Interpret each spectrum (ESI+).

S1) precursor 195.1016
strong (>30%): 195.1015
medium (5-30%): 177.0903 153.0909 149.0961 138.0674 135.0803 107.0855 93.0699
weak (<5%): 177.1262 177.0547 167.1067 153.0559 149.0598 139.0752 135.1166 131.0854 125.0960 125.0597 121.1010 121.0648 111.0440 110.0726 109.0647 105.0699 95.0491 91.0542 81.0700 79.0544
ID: The ion is C11H15O3+. Confidence 1.00. Eluted at 308 s.
Peaks:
  79.0544 C6H7+
  81.0700 C6H9+
  91.0542 C7H7+
  93.0699 C7H9+
  95.0491 C6H7O+
  105.0699 C8H9+
  107.0855 C8H11+
  109.0647 C7H9O+
  121.0648 C8H9O+
  125.0597 C7H9O2+
  125.0960 C8H13O+
  131.0854 C10H11+
  135.0803 C9H11O+
  138.0674 C8H10O2+•
  139.0752 C8H11O2+
  149.0598 C9H9O2+
  149.0961 C10H13O+
  153.0909 C9H13O2+
  167.1067 C10H15O2+
  177.0903 C11H13O2+
  195.1015 precursor

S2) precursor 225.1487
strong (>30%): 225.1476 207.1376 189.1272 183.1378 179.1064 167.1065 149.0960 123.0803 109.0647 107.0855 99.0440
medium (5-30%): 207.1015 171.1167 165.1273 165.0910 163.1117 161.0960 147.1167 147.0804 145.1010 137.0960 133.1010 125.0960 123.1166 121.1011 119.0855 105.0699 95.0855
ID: Likely formula C13H20O3 ([M+H]+, ion C13H21O3+). Confidence 0.81. Eluted at 303 s.
Peaks:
  95.0855 C7H11+
  99.0440 C5H7O2+
  105.0699 C8H9+
  107.0855 C8H11+
  109.0647 C7H9O+
  119.0855 C9H11+
  123.0803 C8H11O+
  123.1166 C9H15+
  125.0960 C8H13O+
  137.0960 C9H13O+
  145.1010 C11H13+
  147.0804 C10H11O+
  147.1167 C11H15+
  149.0960 C10H13O+
  161.0960 C11H13O+
  163.1117 C11H15O+
  165.0910 C10H13O2+
  165.1273 C11H17O+
  167.1065 C10H15O2+
  171.1167 C13H15+
  179.1064 C11H15O2+
  183.1378 C11H19O2+
  189.1272 C13H17O+
  207.1376 C13H19O2+
  225.1476 precursor

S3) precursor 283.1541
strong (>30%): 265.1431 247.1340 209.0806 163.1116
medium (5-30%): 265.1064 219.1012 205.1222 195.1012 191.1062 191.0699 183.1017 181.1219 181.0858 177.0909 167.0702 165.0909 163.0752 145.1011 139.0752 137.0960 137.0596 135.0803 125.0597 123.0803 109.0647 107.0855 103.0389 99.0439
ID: Not annotated. Eluted at 304 s.

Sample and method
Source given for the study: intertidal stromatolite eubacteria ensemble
Instrument: Q Exactive
Study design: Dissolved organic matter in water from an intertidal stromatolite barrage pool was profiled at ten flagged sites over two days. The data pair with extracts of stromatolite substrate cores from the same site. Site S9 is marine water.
Sample: extract: methanol (100%); method: C18 reverse phase, positive ESI, Q Exactive; material: pool water (dissolved organic matter); site: S8; setting: stromatolite barrage pool
Study: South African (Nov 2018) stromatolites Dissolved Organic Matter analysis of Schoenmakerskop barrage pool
